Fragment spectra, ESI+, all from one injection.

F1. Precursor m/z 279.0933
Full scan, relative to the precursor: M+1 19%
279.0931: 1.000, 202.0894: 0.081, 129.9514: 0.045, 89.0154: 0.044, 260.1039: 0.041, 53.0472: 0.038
Unknown. Retention time: 22.9 min. Energy setting: 23.

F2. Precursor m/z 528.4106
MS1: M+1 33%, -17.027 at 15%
133.0858: 1.000 C6H13O3+, 89.0599: 0.664 C4H9O2+, 177.1126: 0.438 C8H17O4+, 266.1757: 0.425 C15H24NO3+, 511.3836: 0.307 C26H55O9+ loss of NH3, 229.2171: 0.258 C14H29O2+, 371.2270: 0.208 C16H35O9+, 73.0609: 0.182, 327.2037: 0.171, 186.8831: 0.164, 73.0322: 0.153
Composition C26H58NO9+; not identified further. Retention time: 19.7 min. Energy setting: 23.

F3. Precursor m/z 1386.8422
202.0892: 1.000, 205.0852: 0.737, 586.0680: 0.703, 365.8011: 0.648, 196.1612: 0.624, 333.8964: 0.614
Unassigned. Retention time: 24.3 min. Energy setting: 23.

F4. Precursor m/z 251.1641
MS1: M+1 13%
251.1641: 1.000 C15H23O3+ precursor, 135.0804: 0.628 C9H11O+, 117.0911: 0.141 C6H13O2+, 75.0441: 0.137 C3H7O2+, 177.1278: 0.065 C12H17O+ loss of C3H6O2, 117.0547: 0.046 C5H9O3+, 140.0846: 0.043, 209.1799: 0.041, 114.9946: 0.039, 238.8871: 0.038, 193.1819: 0.037
Composition C15H23O3+; not identified further. Retention time: 26.6 min. Energy setting: 23.

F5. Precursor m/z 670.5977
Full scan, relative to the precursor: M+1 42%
509.4551: 1.000 C32H61O4+, 481.4268: 0.572, 102.1279: 0.568, 453.3943: 0.439 C28H53O4+, 228.9691: 0.387, 397.3312: 0.342 C24H45O4+, 521.2363: 0.333, 519.4542: 0.329, 566.2772: 0.325, 109.0365: 0.301, 239.8566: 0.300
Composition C40H80NO6+; not identified further. Likely class: Glycerolipids. Retention time: 19.7 min. Energy setting: 23.

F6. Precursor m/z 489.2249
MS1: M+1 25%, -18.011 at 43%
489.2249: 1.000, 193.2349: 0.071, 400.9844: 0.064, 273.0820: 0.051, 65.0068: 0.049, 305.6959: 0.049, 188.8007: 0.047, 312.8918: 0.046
No confident match or formula. Retention time: 25.4 min. Energy setting: 23.

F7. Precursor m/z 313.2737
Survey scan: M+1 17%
313.2736: 1.000 C19H37O3+ precursor, 57.0699: 0.038 C4H9+, 228.9704: 0.033, 257.2480: 0.031 C16H33O2+ loss of C3H4O, 239.2372: 0.028 C16H31O+ loss of C3H6O2, 71.0854: 0.022 C5H11+, 57.0335: 0.022 C3H5O+, 109.1013: 0.020 C8H13+, 228.9579: 0.019, 92.1176: 0.015, 289.1100: 0.015, 130.8383: 0.014, 147.8852: 0.014
Composition C19H37O3+; not identified further. Retention time: 27.1 min. Energy setting: 23.

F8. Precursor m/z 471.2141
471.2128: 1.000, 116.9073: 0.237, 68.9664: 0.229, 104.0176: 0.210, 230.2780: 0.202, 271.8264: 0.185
Unknown. Retention time: 25.0 min. Energy setting: 23.

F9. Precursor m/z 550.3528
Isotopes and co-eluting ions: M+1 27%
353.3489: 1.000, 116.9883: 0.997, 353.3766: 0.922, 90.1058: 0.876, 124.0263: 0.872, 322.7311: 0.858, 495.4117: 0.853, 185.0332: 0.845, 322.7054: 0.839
Not annotated. Retention time: 18.6 min. Energy setting: 23.

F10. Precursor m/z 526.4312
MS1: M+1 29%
327.2015: 1.000 C14H31O8+, 133.0859: 0.521, 89.0598: 0.322, 228.9654: 0.219, 177.1118: 0.209, 214.9508: 0.142, 353.3455: 0.135, 271.8963: 0.121, 64.9774: 0.116, 213.2457: 0.108, 311.7485: 0.108, 283.1766: 0.102
Ion C27H60NO8+, likely [M+NH4]+ of C27H56O8; structure open. Retention time: 26.9 min. Energy setting: 23.
Candidates for C27H56O8 [M+NH4]+, with the chance of each: CCCCCCCCCCCC(C)OCCOCCOCCOCCOCCOCCOCCO (in silico) (0.07); CCCCCCCCCCCCCOCCOCCOCCOCCOCCOCCOCCO (0.07); not listed (0.86)

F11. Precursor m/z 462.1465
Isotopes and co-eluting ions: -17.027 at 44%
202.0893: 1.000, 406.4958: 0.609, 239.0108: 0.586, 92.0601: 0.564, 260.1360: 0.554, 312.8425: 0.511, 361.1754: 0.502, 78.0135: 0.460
No confident match or formula. Retention time: 24.5 min. Energy setting: 23.

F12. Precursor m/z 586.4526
89.0597: 1.000 C4H9O2+, 133.0858: 0.840 C6H13O3+, 569.4254: 0.651 C29H61O10+ loss of NH3, 177.1122: 0.400 C8H17O4+, 586.4522: 0.391 C29H64NO10+ precursor, 425.3639: 0.368, 397.3310: 0.363, 287.2580: 0.216 C17H35O3+, 243.2311: 0.193 C15H31O2+, 415.2546: 0.188 C18H39O10+, 426.0571: 0.156, 187.0359: 0.141, 155.1796: 0.136 C11H23+, 313.9890: 0.127
Ion C29H64NO10+, likely [M+NH4]+ of C29H60O10; structure open. Retention time: 21.8 min. Energy setting: 23.
Candidates for C29H60O10 [M+NH4]+, with the chance of each: CCCCCCCCCCCOCCOCCOCCOCCOCCOCCOCCOCCOCCO (0.52); not listed (0.48)

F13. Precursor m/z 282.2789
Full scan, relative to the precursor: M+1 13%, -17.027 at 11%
282.2791: 1.000 C18H36NO+ precursor, 265.2526: 0.109 C18H33O+ loss of NH3, 247.2421: 0.091 C18H31+ loss of H2O + NH3, 95.0854: 0.044 C7H11+, 214.8759: 0.040, 144.0872: 0.039
Composition C18H36NO+; not identified further. Retention time: 27.0 min. Energy setting: 23.

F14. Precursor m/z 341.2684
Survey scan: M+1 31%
341.2686: 1.000 C20H37O4+ precursor, 99.0804: 0.189 C6H11O+, 127.1118: 0.174 C8H15O+, 71.0855: 0.098 C5H11+, 57.0699: 0.096 C4H9+, 81.0698: 0.086 C6H9+, 202.0778: 0.078, 173.0965: 0.074 C12H13O+, 209.1166: 0.022, 109.1012: 0.021 C8H13+, 143.1485: 0.013, 225.1846: 0.013 C14H25O2+, 172.0767: 0.012, 234.2796: 0.011
Composition C20H37O4+; not identified further. Retention time: 27.7 min. Energy setting: 23.

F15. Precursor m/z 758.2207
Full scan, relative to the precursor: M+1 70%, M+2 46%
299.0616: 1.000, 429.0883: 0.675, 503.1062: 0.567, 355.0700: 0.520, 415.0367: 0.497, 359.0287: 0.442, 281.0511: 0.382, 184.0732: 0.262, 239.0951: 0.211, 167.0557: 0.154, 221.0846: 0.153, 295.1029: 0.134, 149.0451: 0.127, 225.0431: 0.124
Unassigned. Retention time: 27.4 min. Energy setting: 23.

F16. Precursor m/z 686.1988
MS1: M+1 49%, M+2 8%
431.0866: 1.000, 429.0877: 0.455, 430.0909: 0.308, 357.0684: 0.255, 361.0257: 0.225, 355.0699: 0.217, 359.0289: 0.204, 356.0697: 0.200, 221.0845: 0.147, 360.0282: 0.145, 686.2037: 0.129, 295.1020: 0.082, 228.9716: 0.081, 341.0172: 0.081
Unknown. Retention time: 20.8 min. Energy setting: 23.

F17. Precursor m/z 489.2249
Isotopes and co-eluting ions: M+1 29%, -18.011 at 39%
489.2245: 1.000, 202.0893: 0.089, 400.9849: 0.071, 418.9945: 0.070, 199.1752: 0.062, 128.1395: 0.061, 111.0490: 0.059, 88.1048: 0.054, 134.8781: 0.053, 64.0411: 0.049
No confident match or formula. Retention time: 25.0 min. Energy setting: 23.

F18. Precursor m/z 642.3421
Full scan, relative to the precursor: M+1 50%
191.1060: 1.000 C12H15O2+, 135.0806: 0.592 C9H11O+, 475.2487: 0.567 C30H35O5+, 173.0968: 0.274 C12H13O+, 228.9640: 0.261, 325.1804: 0.230 C21H25O3+, 634.9028: 0.193, 236.1184: 0.183, 171.8573: 0.174, 155.0692: 0.171, 572.6382: 0.170, 422.5100: 0.163, 497.3691: 0.152, 524.4178: 0.150
Ion C39H48NO7+, likely [M+NH4]+ of C39H44O7; structure open. Likely class: Benzene and substituted derivatives. Retention time: 26.7 min. Energy setting: 23.
Candidates for C39H44O7 [M+NH4]+, with the chance of each: CC(C)(c1ccc(OCC(O)COc2ccc(C(C)(C)c3ccc(OCC4CO4)cc3)cc2)cc1)c1ccc(OCC2CO2)cc1 (0.46); not listed (0.54)

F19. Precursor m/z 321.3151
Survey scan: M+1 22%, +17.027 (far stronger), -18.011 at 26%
321.3150: 1.000 C22H41O+ precursor, 303.3042: 0.156 C22H39+ loss of H2O, 97.1011: 0.059 C7H13+, 83.0855: 0.047 C6H11+, 111.1167: 0.032 C8H15+, 69.0698: 0.029 C5H9+, 81.0698: 0.029 C6H9+, 95.0855: 0.027 C7H11+, 228.9654: 0.027, 123.1168: 0.024 C9H15+, 135.1167: 0.024 C10H15+, 57.0699: 0.022 C4H9+, 137.1324: 0.022 C10H17+, 149.1326: 0.017 C11H17+
Composition C22H41O+; not identified further. Likely class: Fatty Acyls. Retention time: 27.6 min. Energy setting: 23.

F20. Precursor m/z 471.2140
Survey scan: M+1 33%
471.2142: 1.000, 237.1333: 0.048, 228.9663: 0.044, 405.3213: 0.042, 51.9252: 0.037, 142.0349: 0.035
No annotation. Retention time: 26.7 min. Energy setting: 23.

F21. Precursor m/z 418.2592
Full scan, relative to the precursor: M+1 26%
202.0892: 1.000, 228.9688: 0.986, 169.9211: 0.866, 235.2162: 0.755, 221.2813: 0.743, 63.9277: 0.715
No annotation. Retention time: 26.1 min. Energy setting: 23.

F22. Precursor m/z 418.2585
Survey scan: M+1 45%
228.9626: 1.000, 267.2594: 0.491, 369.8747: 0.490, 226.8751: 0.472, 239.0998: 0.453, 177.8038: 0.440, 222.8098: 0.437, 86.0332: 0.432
Unknown. Retention time: 24.3 min. Energy setting: 23.

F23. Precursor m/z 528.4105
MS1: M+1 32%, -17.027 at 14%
133.0860: 1.000 C6H13O3+, 89.0598: 0.963 C4H9O2+, 511.3844: 0.610 C26H55O9+ loss of NH3, 266.1754: 0.525 C15H24NO3+, 177.1121: 0.450 C8H17O4+, 371.2267: 0.417 C16H35O9+, 85.1013: 0.278 C6H13+, 164.0884: 0.264, 443.2302: 0.262, 152.9957: 0.242, 392.4014: 0.242, 152.9533: 0.239, 419.2857: 0.239, 137.0807: 0.236 C5H13O4+
Composition C26H58NO9+; not identified further. Retention time: 18.4 min. Energy setting: 23.

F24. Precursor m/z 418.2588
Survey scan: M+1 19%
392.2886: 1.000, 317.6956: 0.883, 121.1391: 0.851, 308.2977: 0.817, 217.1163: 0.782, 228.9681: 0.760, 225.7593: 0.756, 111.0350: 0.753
Unassigned. Retention time: 25.1 min. Energy setting: 23.

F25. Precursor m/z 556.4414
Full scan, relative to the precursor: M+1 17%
371.2277: 1.000 C16H35O9+, 89.0597: 0.665 C4H9O2+, 133.0860: 0.583 C6H13O3+, 177.1122: 0.349 C8H17O4+, 371.1614: 0.301, 485.7627: 0.246, 78.9063: 0.242, 395.2878: 0.236, 263.2189: 0.233, 368.6878: 0.229, 100.0961: 0.221, 71.0997: 0.219, 170.9248: 0.211, 497.8297: 0.201
Composition C28H62NO9+; not identified further. Likely class: Organooxygen compounds. Retention time: 26.7 min. Energy setting: 23.

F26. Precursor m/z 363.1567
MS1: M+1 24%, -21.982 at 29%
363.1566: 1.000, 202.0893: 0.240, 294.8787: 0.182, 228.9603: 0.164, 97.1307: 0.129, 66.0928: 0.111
Unknown. Retention time: 22.8 min. Energy setting: 23.

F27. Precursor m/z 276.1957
276.1952: 1.000 C17H26NO2+ precursor, 234.1855: 0.585 C15H24NO+ loss of C2H2O, 220.1336: 0.373 C13H18NO2+ loss of C4H8, 228.9636: 0.231, 180.1188: 0.187, 186.0053: 0.159, 234.7411: 0.150
Composition C17H26NO2+; not identified further. Retention time: 26.5 min. Energy setting: 23.

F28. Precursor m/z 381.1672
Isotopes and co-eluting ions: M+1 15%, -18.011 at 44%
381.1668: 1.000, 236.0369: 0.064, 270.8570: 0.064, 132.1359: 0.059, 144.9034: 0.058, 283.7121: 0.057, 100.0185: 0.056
No annotation. Retention time: 23.8 min. Energy setting: 23.

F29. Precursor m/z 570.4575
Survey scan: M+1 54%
371.2277: 1.000 C16H35O9+, 133.0859: 0.703 C6H13O3+, 89.0599: 0.495 C4H9O2+, 177.1121: 0.340 C8H17O4+, 247.1393: 0.181, 535.9277: 0.169
Ion C29H64NO9+, likely [M+NH4]+ of C29H60O9; structure open. Retention time: 26.7 min. Energy setting: 23.
Candidates for C29H60O9 [M+NH4]+, with the chance of each: CCCCCCCCCCCC(C)OCCOCCOCCOCCOCCOCCOCCOCCO (0.23); CCCCCCCCCCCCCOCCOCCOCCOCCOCCOCCOCCOCCO (0.06); CCCCCCC(CCCCCC)OCCOCCOCCOCCOCCOCCOCCOCCO (in silico) (0.03); not listed (0.68)

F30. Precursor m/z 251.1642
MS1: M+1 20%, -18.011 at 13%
251.1640: 1.000 C15H23O3+ precursor, 135.0805: 0.517 C9H11O+, 75.0441: 0.180 C3H7O2+, 228.9677: 0.143, 117.0913: 0.132 C6H13O2+, 177.1274: 0.121 C12H17O+ loss of C3H6O2, 235.8523: 0.089, 233.8026: 0.080, 226.7729: 0.076, 117.9826: 0.071
Composition C15H23O3+; not identified further. Retention time: 27.8 min. Energy setting: 23.

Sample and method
Species: Homo sapiens
MS platform: Thermo Orbitrap Exploris 240
Preparation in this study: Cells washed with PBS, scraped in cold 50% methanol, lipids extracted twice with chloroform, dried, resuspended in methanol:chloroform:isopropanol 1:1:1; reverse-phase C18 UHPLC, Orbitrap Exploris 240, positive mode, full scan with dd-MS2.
Treatment: mock infection
Strain: HFF-hTERT fibroblasts
Time: 72 hours post infection
Material: cultured fibroblast cells
Sample: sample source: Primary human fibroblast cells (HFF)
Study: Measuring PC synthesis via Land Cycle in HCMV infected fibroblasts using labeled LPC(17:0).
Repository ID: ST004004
